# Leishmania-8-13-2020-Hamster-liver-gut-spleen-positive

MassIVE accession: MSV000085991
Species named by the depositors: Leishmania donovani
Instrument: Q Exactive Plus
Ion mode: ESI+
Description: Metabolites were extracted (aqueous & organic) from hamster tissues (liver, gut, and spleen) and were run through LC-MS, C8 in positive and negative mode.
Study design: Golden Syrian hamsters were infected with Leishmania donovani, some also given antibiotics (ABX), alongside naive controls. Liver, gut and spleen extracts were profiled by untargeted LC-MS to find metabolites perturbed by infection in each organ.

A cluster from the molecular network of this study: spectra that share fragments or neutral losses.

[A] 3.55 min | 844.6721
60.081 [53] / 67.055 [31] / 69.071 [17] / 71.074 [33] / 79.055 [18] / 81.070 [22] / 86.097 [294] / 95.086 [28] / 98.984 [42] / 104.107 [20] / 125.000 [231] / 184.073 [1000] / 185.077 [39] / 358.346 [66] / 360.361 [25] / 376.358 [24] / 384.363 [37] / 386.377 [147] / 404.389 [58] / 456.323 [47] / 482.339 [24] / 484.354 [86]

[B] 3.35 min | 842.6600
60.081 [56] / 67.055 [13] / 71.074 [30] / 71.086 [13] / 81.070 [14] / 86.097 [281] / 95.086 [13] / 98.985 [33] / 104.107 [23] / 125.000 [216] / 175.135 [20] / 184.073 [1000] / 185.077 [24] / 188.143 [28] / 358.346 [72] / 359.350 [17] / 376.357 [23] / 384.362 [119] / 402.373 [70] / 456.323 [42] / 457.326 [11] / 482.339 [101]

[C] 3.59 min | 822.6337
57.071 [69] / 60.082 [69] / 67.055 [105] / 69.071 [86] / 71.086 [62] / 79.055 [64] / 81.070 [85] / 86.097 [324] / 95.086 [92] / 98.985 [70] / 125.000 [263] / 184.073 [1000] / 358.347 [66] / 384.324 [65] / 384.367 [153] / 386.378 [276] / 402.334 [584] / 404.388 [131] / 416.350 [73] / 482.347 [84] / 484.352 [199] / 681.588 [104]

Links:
A vs B: delta m/z 2.012, +H2
A vs C: delta m/z 22.038, +H6O

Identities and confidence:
B: PC 40:2, C48H92NO8P, [M+H]+; phosphatidylcholine by its class-specific fragments.
A: PC 40:1, C48H94NO8P, [M+H]+; phosphatidylcholine by its class-specific fragments.
C: Level 3: PC O-40:5 | C48H88NO7P | [M+H]+.
